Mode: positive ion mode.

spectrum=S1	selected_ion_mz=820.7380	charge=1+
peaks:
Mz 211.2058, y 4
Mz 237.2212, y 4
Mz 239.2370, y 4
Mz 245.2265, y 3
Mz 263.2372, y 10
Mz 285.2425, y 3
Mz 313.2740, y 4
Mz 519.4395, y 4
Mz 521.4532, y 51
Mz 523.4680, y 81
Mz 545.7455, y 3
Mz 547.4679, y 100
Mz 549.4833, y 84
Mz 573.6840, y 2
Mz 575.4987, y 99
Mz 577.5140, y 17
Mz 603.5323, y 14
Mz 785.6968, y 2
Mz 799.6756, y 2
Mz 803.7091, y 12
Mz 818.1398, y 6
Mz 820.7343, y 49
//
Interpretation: [M+NH4]+ of TG 48:2, C51H94O6 (rule-based lipid annotation). Retention time: 604 s.
Annotated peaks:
263.2372: C18H31O+
603.5323: C39H71O4+
803.7091: C51H95O6+ (loss of NH3)
820.7343: C51H98NO6+ (precursor)

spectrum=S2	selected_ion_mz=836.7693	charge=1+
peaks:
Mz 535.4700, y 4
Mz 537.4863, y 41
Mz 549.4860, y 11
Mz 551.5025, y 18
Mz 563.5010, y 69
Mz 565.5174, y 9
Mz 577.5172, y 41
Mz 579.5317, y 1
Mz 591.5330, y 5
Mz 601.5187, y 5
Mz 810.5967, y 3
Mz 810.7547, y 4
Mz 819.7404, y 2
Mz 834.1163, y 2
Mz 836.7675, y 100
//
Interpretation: Lipid: TG 49:1 (C52H98O6, [M+NH4]+). Sum composition; the individual chains are not resolved. Retention time: 626 s.
Annotated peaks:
535.4700: C34H63O4+
537.4863: C34H65O4+
549.4860: C35H65O4+
551.5025: C35H67O4+
563.5010: C36H67O4+
565.5174: C36H69O4+
577.5172: C37H69O4+
591.5330: C38H71O4+
810.7547: C50H100NO6+ (loss of C2H2)
836.7675: C52H102NO6+ (precursor)

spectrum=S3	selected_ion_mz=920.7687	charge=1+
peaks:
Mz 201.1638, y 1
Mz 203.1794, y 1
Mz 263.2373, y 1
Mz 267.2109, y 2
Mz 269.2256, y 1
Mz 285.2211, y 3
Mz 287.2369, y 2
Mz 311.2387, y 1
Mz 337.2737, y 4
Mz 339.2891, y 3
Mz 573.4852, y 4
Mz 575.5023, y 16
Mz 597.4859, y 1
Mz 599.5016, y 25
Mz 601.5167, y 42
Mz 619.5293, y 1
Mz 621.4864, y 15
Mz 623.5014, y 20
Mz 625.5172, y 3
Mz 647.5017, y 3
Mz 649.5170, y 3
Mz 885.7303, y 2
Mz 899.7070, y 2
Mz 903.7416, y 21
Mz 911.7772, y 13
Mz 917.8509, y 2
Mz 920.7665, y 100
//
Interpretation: triacylglycerol; TG 56:8; C59H98O6; [M+NH4]+. Retention time: 599 s.
Annotated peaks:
267.2109: C20H27+
285.2211: C20H29O+
337.2737: C21H37O3+
339.2891: C21H39O3+
573.4852: C37H65O4+
575.5023: C37H67O4+
599.5016: C39H67O4+
601.5167: C39H69O4+
621.4864: C41H65O4+
623.5014: C41H67O4+
625.5172: C41H69O4+
647.5017: C43H67O4+
649.5170: C43H69O4+
885.7303: C59H97O5+ (loss of H2O + NH3)
903.7416: C59H99O6+ (loss of NH3)
920.7665: C59H102NO6+ (precursor)

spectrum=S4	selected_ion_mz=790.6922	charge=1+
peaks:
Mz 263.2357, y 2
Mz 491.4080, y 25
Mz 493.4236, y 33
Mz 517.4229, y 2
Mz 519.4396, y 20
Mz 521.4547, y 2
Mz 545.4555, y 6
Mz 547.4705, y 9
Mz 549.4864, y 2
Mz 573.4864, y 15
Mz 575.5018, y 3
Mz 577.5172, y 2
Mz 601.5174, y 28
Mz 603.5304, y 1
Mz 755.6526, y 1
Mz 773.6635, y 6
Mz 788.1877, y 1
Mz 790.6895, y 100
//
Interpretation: [M+NH4]+ of TG 46:3, C49H88O6 (rule-based lipid annotation). Only the total of carbons and double bonds is known. Retention time: 573 s.
Annotated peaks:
263.2357: C18H31O+
491.4080: C31H55O4+
493.4236: C31H57O4+
517.4229: C33H57O4+
519.4396: C33H59O4+
521.4547: C33H61O4+
545.4555: C35H61O4+
547.4705: C35H63O4+
549.4864: C35H65O4+
573.4864: C37H65O4+
575.5018: C37H67O4+
577.5172: C37H69O4+
601.5174: C39H69O4+
773.6635: C49H89O6+ (loss of NH3)
790.6895: C49H92NO6+ (precursor)

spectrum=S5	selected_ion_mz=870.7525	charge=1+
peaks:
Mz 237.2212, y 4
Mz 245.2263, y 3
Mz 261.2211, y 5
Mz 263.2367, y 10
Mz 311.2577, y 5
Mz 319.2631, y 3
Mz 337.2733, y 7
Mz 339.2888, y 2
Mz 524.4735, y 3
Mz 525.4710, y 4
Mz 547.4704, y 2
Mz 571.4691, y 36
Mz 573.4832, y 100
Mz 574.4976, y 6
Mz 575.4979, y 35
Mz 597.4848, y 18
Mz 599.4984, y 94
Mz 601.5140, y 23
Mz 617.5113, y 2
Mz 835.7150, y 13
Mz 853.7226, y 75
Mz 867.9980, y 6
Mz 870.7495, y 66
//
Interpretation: Lipid: TG 52:5 (C55H96O6, [M+NH4]+). Retention time: 596 s.
Annotated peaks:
261.2211: C18H29O+
263.2367: C18H31O+
311.2577: C19H35O3+
337.2733: C21H37O3+
571.4691: C37H63O4+
597.4848: C39H65O4+
835.7150: C55H95O5+ (loss of H2O + NH3)
870.7495: C55H100NO6+ (precursor)

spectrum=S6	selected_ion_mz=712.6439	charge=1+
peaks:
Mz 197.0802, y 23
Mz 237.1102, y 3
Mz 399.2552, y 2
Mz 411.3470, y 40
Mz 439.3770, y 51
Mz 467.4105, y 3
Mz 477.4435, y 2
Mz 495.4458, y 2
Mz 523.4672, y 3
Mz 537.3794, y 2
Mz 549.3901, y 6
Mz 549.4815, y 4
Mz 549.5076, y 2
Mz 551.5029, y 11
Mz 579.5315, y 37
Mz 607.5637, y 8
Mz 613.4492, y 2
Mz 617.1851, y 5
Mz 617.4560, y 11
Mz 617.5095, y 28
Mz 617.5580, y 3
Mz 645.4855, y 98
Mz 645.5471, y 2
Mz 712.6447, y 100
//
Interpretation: Level 3: TG 40:0 | C43H82O6 | [M+NH4]+. Retention time: 569 s.
Annotated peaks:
197.0802: C10H13O4+
411.3470: C25H47O4+
439.3770: C27H51O4+
551.5029: C35H67O4+
579.5315: C37H71O4+
607.5637: C39H75O4+
712.6447: C43H86NO6+ (precursor)

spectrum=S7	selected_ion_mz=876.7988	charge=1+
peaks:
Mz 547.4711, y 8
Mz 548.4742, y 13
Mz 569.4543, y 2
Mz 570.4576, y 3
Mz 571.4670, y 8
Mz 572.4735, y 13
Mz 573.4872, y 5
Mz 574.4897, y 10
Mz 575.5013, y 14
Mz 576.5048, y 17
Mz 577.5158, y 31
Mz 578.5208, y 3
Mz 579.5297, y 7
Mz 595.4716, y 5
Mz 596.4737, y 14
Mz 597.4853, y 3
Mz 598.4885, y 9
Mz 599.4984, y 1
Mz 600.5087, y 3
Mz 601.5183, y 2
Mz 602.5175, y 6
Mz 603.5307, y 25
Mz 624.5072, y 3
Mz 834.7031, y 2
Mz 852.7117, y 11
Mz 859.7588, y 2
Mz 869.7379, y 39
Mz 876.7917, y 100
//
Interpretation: triacylglycerol; TG 52:2; C55H102O6; [M+NH4]+. Sum composition; the individual chains are not resolved. Retention time: 589 s.
Annotated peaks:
547.4711: C35H63O4+
575.5013: C37H67O4+
577.5158: C37H69O4+
876.7917: C55H106NO6+ (precursor)

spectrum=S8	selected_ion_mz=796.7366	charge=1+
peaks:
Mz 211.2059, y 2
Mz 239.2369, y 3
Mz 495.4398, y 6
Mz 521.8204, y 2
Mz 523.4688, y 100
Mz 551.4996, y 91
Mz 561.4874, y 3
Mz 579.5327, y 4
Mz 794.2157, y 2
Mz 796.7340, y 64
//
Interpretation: Level 3: TG 46:0 | C49H94O6 | [M+NH4]+. Only the total of carbons and double bonds is known. Retention time: 616 s.
Annotated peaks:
495.4398: C31H59O4+
796.7340: C49H98NO6+ (precursor)

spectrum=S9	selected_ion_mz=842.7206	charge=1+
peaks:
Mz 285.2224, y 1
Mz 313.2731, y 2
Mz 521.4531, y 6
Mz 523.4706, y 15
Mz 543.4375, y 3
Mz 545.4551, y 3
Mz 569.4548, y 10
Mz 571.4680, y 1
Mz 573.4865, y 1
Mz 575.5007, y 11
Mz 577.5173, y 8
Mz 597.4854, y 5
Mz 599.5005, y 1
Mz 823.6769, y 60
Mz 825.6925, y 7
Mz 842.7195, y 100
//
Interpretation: [M+NH4]+ of TG 50:5, C53H92O6 (rule-based lipid annotation). Retention time: 591 s.
Annotated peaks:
523.4706: C33H63O4+
545.4551: C35H61O4+
569.4548: C37H61O4+
575.5007: C37H67O4+
577.5173: C37H69O4+
597.4854: C39H65O4+
825.6925: C53H93O6+ (loss of NH3)
842.7195: C53H96NO6+ (precursor)

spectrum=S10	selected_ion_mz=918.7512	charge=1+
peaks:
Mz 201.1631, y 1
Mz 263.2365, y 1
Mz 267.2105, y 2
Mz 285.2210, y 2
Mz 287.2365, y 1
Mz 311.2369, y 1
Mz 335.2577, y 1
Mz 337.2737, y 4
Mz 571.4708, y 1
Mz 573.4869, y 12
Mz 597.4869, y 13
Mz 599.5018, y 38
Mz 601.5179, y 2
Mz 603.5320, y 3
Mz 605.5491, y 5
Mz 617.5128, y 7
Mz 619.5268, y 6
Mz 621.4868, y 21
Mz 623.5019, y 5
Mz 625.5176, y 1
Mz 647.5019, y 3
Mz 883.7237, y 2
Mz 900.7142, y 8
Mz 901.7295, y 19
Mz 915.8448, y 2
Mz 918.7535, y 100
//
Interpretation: triacylglycerol; TG 56:9; C59H96O6; [M+NH4]+. Retention time: 587 s.
Annotated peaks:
267.2105: C20H27+
285.2210: C20H29O+
337.2737: C21H37O3+
573.4869: C37H65O4+
597.4869: C39H65O4+
599.5018: C39H67O4+
601.5179: C39H69O4+
603.5320: C39H71O4+
605.5491: C39H73O4+
617.5128: C39H69O5+
619.5268: C39H71O5+
621.4868: C41H65O4+
623.5019: C41H67O4+
647.5019: C43H67O4+
883.7237: C59H95O5+ (loss of H2O + NH3)
901.7295: C59H97O6+ (loss of NH3)
918.7535: C59H100NO6+ (precursor)

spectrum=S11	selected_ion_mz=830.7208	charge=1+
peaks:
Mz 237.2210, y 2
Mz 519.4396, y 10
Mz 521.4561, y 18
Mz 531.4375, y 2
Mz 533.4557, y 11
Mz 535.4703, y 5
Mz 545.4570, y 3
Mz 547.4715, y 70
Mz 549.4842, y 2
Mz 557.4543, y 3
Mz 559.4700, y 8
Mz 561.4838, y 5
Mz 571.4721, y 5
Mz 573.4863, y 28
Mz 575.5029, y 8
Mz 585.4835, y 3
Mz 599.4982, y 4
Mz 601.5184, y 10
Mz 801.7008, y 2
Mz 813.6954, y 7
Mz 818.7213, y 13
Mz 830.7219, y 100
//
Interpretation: Level 3: TG 49:4 | C52H92O6 | [M+NH4]+. Retention time: 588 s.
Annotated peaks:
519.4396: C33H59O4+
521.4561: C33H61O4+
533.4557: C34H61O4+
535.4703: C34H63O4+
545.4570: C35H61O4+
547.4715: C35H63O4+
557.4543: C36H61O4+
559.4700: C36H63O4+
571.4721: C37H63O4+
573.4863: C37H65O4+
575.5029: C37H67O4+
601.5184: C39H69O4+
813.6954: C52H93O6+ (loss of NH3)
830.7219: C52H96NO6+ (precursor)

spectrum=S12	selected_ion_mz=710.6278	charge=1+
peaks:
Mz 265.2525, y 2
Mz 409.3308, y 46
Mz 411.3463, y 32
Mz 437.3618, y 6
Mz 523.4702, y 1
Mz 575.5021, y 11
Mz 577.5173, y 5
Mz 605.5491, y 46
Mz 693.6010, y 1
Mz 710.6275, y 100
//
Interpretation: Level 3: TG 40:1 | C43H80O6 | [M+NH4]+. Sum composition; the individual chains are not resolved. Retention time: 553 s.
Annotated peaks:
409.3308: C25H45O4+
411.3463: C25H47O4+
437.3618: C27H49O4+
577.5173: C37H69O4+
605.5491: C39H73O4+
710.6275: C43H84NO6+ (precursor)

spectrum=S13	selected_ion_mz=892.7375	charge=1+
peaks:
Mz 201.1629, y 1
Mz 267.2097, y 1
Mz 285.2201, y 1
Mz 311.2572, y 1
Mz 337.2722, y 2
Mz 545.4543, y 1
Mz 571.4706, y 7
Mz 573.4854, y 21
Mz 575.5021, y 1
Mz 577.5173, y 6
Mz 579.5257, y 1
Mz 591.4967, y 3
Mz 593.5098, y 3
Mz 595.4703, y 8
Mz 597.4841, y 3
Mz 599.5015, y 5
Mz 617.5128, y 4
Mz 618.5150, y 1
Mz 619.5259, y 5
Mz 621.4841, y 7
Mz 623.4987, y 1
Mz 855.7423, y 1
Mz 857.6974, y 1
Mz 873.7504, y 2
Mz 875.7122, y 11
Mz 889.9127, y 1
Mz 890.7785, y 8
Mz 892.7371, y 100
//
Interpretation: Level 3: TG 54:8 | C57H94O6 | [M+NH4]+. Retention time: 581 s.
Annotated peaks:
267.2097: C20H27+
285.2201: C20H29O+
311.2572: C19H35O3+
337.2722: C21H37O3+
571.4706: C37H63O4+
573.4854: C37H65O4+
575.5021: C37H67O4+
577.5173: C37H69O4+
591.4967: C37H67O5+
595.4703: C39H63O4+
599.5015: C39H67O4+
617.5128: C39H69O5+
621.4841: C41H65O4+
857.6974: C57H93O5+ (loss of H2O + NH3)
875.7122: C57H95O6+ (loss of NH3)
892.7371: C57H98NO6+ (precursor)

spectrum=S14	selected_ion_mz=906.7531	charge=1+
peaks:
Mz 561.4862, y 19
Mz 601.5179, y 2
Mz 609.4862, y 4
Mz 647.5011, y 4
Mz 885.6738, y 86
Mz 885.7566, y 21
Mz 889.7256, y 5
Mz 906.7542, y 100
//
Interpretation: triacylglycerol; TG 55:8; C58H96O6; [M+NH4]+. Retention time: 594 s.
Annotated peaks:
561.4862: C36H65O4+
609.4862: C40H65O4+
647.5011: C43H67O4+
889.7256: C58H97O6+ (loss of NH3)
906.7542: C58H100NO6+ (precursor)

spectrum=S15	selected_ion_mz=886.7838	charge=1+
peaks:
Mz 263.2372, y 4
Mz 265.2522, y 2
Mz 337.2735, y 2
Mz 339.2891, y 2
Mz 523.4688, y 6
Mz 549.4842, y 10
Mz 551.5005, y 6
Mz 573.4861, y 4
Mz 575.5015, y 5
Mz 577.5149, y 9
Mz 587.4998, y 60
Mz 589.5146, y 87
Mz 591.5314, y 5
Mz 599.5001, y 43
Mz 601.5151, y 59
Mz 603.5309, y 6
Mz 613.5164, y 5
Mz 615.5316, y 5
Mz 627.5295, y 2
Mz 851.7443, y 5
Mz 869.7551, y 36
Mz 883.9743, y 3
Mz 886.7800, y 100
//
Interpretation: Lipid: TG 53:4 (C56H100O6, [M+NH4]+). Retention time: 616 s.
Annotated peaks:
263.2372: C18H31O+
551.5005: C35H67O4+
573.4861: C37H65O4+
575.5015: C37H67O4+
591.5314: C38H71O4+
599.5001: C39H67O4+
613.5164: C40H69O4+
615.5316: C40H71O4+
851.7443: C56H99O5+ (loss of H2O + NH3)
869.7551: C56H101O6+ (loss of NH3)
886.7800: C56H104NO6+ (precursor)

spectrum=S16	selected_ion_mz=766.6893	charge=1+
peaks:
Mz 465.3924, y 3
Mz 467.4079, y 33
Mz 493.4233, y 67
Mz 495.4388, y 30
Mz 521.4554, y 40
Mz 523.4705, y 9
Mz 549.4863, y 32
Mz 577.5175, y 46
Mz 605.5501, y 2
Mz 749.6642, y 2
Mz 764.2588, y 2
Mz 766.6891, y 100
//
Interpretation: triacylglycerol; TG 44:1; C47H88O6; [M+NH4]+. Retention time: 585 s.
Annotated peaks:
467.4079: C29H55O4+
493.4233: C31H57O4+
495.4388: C31H59O4+
521.4554: C33H61O4+
523.4705: C33H63O4+
549.4863: C35H65O4+
577.5175: C37H69O4+
766.6891: C47H92NO6+ (precursor)

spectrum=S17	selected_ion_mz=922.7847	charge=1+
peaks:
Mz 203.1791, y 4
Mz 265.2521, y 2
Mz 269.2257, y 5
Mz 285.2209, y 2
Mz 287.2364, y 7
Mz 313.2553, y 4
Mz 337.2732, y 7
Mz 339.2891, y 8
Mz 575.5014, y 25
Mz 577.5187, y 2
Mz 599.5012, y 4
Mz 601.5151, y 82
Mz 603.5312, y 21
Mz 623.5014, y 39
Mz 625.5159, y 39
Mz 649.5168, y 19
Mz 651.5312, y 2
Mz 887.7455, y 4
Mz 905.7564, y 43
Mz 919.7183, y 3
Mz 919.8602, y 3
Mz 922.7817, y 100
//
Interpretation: [M+NH4]+ of TG 56:7, C59H100O6 (rule-based lipid annotation). Retention time: 609 s.
Annotated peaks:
203.1791: C15H23+
269.2257: C20H29+
287.2364: C20H31O+
337.2732: C21H37O3+
339.2891: C21H39O3+
575.5014: C37H67O4+
599.5012: C39H67O4+
603.5312: C39H71O4+
623.5014: C41H67O4+
625.5159: C41H69O4+
649.5168: C43H69O4+
887.7455: C59H99O5+ (loss of H2O + NH3)
905.7564: C59H101O6+ (loss of NH3)
922.7817: C59H104NO6+ (precursor)

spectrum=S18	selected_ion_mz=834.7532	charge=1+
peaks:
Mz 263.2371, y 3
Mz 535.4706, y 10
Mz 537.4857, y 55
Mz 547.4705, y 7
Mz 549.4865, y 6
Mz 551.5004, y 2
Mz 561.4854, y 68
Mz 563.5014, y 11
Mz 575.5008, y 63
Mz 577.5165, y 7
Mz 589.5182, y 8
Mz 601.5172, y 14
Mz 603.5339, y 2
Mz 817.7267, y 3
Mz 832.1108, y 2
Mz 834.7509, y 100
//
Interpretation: triacylglycerol; TG 49:2; C52H96O6; [M+NH4]+. Sum composition; the individual chains are not resolved. Retention time: 613 s.
Annotated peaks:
263.2371: C18H31O+
535.4706: C34H63O4+
537.4857: C34H65O4+
547.4705: C35H63O4+
549.4865: C35H65O4+
561.4854: C36H65O4+
563.5014: C36H67O4+
575.5008: C37H67O4+
577.5165: C37H69O4+
589.5182: C38H69O4+
817.7267: C52H97O6+ (loss of NH3)
834.7509: C52H100NO6+ (precursor)

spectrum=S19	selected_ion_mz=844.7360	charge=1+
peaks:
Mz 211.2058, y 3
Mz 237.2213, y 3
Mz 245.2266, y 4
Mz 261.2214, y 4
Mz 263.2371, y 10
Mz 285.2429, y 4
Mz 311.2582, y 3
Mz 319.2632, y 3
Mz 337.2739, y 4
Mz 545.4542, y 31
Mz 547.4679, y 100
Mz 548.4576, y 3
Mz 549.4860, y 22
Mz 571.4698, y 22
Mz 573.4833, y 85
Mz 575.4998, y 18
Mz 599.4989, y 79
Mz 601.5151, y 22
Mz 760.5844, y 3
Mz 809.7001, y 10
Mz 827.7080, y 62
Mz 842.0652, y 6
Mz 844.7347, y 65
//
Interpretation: triacylglycerol; TG 50:4; C53H94O6; [M+NH4]+. Retention time: 593 s.
Annotated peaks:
261.2214: C18H29O+
263.2371: C18H31O+
337.2739: C21H37O3+
545.4542: C35H61O4+
549.4860: C35H65O4+
571.4698: C37H63O4+
809.7001: C53H93O5+ (loss of H2O + NH3)
827.7080: C53H95O6+ (loss of NH3)
844.7347: C53H98NO6+ (precursor)

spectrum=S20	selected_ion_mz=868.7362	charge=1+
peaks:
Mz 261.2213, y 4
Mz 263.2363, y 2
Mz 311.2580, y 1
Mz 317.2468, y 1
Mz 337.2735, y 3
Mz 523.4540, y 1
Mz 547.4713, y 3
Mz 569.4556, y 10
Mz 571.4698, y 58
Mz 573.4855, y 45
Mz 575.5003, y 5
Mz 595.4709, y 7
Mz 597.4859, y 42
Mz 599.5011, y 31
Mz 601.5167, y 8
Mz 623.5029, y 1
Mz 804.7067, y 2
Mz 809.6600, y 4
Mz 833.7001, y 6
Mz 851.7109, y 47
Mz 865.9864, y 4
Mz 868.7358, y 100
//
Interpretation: Lipid: TG 52:6 (C55H94O6, [M+NH4]+). Retention time: 586 s.
Annotated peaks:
261.2213: C18H29O+
337.2735: C21H37O3+
547.4713: C35H63O4+
569.4556: C37H61O4+
571.4698: C37H63O4+
573.4855: C37H65O4+
575.5003: C37H67O4+
595.4709: C39H63O4+
597.4859: C39H65O4+
599.5011: C39H67O4+
601.5167: C39H69O4+
833.7001: C55H93O5+ (loss of H2O + NH3)
851.7109: C55H95O6+ (loss of NH3)
868.7358: C55H98NO6+ (precursor)

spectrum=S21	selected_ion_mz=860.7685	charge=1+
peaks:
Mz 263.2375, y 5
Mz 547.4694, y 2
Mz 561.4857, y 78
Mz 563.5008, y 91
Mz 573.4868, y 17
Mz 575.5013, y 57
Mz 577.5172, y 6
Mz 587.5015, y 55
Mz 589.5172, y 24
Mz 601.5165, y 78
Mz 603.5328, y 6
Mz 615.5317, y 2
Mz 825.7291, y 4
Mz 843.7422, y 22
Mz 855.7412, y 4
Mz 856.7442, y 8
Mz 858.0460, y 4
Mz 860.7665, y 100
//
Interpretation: triacylglycerol; TG 51:3; C54H98O6; [M+NH4]+. Retention time: 614 s.
Annotated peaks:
263.2375: C18H31O+
561.4857: C36H65O4+
563.5008: C36H67O4+
573.4868: C37H65O4+
575.5013: C37H67O4+
577.5172: C37H69O4+
587.5015: C38H67O4+
589.5172: C38H69O4+
601.5165: C39H69O4+
603.5328: C39H71O4+
825.7291: C54H97O5+ (loss of H2O + NH3)
843.7422: C54H99O6+ (loss of NH3)
860.7665: C54H102NO6+ (precursor)

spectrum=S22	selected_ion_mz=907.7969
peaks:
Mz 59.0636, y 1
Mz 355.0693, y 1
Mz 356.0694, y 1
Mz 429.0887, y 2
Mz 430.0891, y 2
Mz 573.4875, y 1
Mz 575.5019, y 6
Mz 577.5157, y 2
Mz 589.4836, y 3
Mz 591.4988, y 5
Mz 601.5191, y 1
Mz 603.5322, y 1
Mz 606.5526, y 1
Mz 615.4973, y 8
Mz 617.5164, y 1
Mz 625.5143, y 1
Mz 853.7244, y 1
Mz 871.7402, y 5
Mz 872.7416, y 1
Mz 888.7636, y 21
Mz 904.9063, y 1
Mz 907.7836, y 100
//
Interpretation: Unassigned. Retention time: 560 s.

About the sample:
Source: Rattus norvegicus
Preparation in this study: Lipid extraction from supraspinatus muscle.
Material: supraspinatus muscle
Health: rotator cuff tear
Time: 60 days after surgery
Setting: left shoulder
Data set: Metabolomics Workbench ST000666 - GNPS - Rat Rotator Cuff Lipidomics
